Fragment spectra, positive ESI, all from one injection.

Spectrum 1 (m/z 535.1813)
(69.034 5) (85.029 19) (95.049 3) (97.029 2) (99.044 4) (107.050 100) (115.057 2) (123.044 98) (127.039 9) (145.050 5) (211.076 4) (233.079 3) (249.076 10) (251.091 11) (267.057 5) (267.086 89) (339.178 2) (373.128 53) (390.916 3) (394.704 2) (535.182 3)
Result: The ion is C26H31O12+. Class: Organooxygen compounds. Estimated probability 1.00. tR 4.2 min.
Assigned peaks: m/z 69.034 C4H5O+; m/z 85.029 C4H5O2+; m/z 107.050 C7H7O+; m/z 123.044 C7H7O2+; m/z 127.039 C6H7O3+; m/z 145.050 C6H9O4+; m/z 249.076 C13H13O5+; m/z 251.091 C13H15O5+; m/z 267.086 C13H15O6+; m/z 373.128 C20H21O7+; m/z 535.182 C26H31O12+ precursor

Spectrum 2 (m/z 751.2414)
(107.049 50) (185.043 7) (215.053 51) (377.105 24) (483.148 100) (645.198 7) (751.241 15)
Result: C33H44NaO18+; most likely C33H44O18 as [M+Na]+. No structure assigned. Class: Organooxygen compounds. Estimated probability 0.99. tR 4.2 min.
Ranked candidates for C33H44O18 [M+Na]+: CC(C)C(O)(C(=O)OCc1ccc(OC2OC(CO)C(O)C(O)C2O)cc1)C(O)C(=O)OCc1ccc(OC2OC(CO)C(O)C(O)C2O)cc1 0.47; none of these 0.53
Assigned peaks: m/z 107.049 C7H7O+; m/z 185.043 C6H10NaO5+; m/z 215.053 C7H12NaO6+; m/z 377.105 C13H22NaO11+; m/z 483.148 C20H28NaO12+; m/z 645.198 C26H38NaO17+; m/z 751.241 C33H44NaO18+ precursor

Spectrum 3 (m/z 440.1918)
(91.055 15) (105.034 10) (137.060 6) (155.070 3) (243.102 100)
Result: C21H30NO9+; most likely C21H26O9 as [M+NH4]+. No structure assigned. Estimated probability 0.90. tR 4.2 min.
Assigned peaks: m/z 91.055 C7H7+; m/z 105.034 C7H5O+; m/z 137.060 C8H9O2+; m/z 243.102 C15H15O3+

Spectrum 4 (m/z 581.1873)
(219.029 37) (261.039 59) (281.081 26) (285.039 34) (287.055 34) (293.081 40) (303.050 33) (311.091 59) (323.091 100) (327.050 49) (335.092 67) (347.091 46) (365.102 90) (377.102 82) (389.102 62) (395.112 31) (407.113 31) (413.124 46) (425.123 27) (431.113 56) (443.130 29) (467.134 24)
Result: C27H33O14+; most likely C27H32O14 as [M+H]+. No structure assigned. Estimated probability 0.98. tR 4.3 min.
Ranked candidates for C27H32O14 [M+H]+: O=C1CC(c2ccccc2)Oc2c1c(O)c(C1OC(CO)C(O)C(O)C1O)c(O)c2C1OC(CO)C(O)C(O)C1O 0.14; O=C(C=Cc1ccccc1)c1c(O)c(C2OC(CO)C(O)C(O)C2O)c(O)c(C2OC(CO)C(O)C(O)C2O)c1O (in silico) 0.03; none of these 0.83
Assigned peaks: m/z 219.029 C11H7O5+; m/z 261.039 C13H9O6+; m/z 281.081 C17H13O4+; m/z 285.039 C15H9O6+; m/z 287.055 C15H11O6+; m/z 293.081 C18H13O4+; m/z 303.050 C15H11O7+; m/z 311.091 C18H15O5+; m/z 323.091 C19H15O5+; m/z 327.050 C17H11O7+; m/z 413.124 C22H21O8+; m/z 431.113 C25H19O7+; m/z 467.134 C25H23O9+

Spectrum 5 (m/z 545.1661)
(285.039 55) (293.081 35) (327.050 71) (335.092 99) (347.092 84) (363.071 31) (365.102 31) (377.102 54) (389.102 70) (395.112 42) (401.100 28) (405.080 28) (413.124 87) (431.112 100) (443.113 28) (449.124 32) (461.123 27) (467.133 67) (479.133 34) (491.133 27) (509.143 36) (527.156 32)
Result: C27H29O12+; most likely C27H28O12 as [M+H]+. No structure assigned. Estimated probability 0.83. tR 4.3 min.
Assigned peaks: m/z 285.039 C15H9O6+; m/z 293.081 C18H13O4+; m/z 327.050 C17H11O7+; m/z 335.092 C20H15O5+; m/z 347.092 C21H15O5+; m/z 363.071 C17H15O9+; m/z 365.102 C21H17O6+; m/z 377.102 C22H17O6+; m/z 395.112 C22H19O7+; m/z 405.080 C19H17O10+; m/z 413.124 C22H21O8+; m/z 431.112 C25H19O7+; m/z 443.113 C26H19O7+; m/z 449.124 C25H21O8+ (C2H8O4 lost); m/z 461.123 C26H21O8+ (CH8O4 lost); m/z 467.133 C25H23O9+ (C2H6O3 lost); m/z 479.133 C26H23O9+ (CH6O3 lost); m/z 491.133 C27H23O9+ (3 H2O lost); m/z 509.143 C27H25O10+ (2 H2O lost); m/z 527.156 C27H27O11+ (H2O lost)

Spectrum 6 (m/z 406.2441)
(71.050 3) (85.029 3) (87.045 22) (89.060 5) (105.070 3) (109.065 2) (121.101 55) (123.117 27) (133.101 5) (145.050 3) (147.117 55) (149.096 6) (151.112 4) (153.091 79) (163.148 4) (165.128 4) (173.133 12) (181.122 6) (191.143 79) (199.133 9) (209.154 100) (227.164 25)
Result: C19H36NO8+; most likely C19H32O8 as [M+NH4]+. No structure assigned. Estimated probability 0.99. tR 4.3 min.
Assigned peaks: m/z 87.045 C4H7O2+; m/z 89.060 C4H9O2+; m/z 121.101 C9H13+; m/z 123.117 C9H15+; m/z 133.101 C10H13+; m/z 147.117 C11H15+; m/z 149.096 C10H13O+; m/z 153.091 C9H13O2+; m/z 163.148 C12H19+; m/z 173.133 C13H17+; m/z 181.122 C11H17O2+; m/z 191.143 C13H19O+; m/z 199.133 C11H19O3+; m/z 209.154 C13H21O2+; m/z 227.164 C13H23O3+

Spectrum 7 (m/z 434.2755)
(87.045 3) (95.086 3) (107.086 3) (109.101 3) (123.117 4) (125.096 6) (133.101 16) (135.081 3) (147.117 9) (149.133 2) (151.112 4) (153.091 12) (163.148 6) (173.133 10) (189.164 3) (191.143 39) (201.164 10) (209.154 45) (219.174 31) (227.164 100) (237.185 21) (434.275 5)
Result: C21H40NO8+; most likely C21H36O8 as [M+NH4]+. No structure assigned. Estimated probability 0.94. tR 4.3 min.
Assigned peaks: m/z 123.117 C9H15+; m/z 125.096 C8H13O+; m/z 133.101 C10H13+; m/z 147.117 C11H15+; m/z 153.091 C9H13O2+; m/z 163.148 C12H19+; m/z 173.133 C13H17+; m/z 191.143 C13H19O+; m/z 201.164 C15H21+; m/z 209.154 C13H21O2+; m/z 219.174 C15H23O+; m/z 227.164 C13H23O3+; m/z 237.185 C15H25O2+; m/z 434.275 C21H40NO8+ precursor

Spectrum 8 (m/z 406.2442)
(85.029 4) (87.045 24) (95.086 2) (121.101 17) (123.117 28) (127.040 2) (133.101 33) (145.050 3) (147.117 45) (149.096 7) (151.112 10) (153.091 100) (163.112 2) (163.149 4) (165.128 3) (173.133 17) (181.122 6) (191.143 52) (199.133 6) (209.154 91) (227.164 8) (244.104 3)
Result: C19H36NO8+; most likely C19H32O8 as [M+NH4]+. No structure assigned. Estimated probability 0.99. tR 4.3 min.
Assigned peaks: m/z 87.045 C4H7O2+; m/z 121.101 C9H13+; m/z 123.117 C9H15+; m/z 133.101 C10H13+; m/z 147.117 C11H15+; m/z 149.096 C10H13O+; m/z 151.112 C10H15O+; m/z 153.091 C9H13O2+; m/z 163.149 C12H19+; m/z 173.133 C13H17+; m/z 181.122 C11H17O2+; m/z 191.143 C13H19O+; m/z 199.133 C11H19O3+; m/z 209.154 C13H21O2+; m/z 227.164 C13H23O3+

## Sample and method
Source: Vanilla planifolia
MS platform: Orbitrap Fusion
Setting: botanical garden, adult live plants
Material: leaf
Dataset: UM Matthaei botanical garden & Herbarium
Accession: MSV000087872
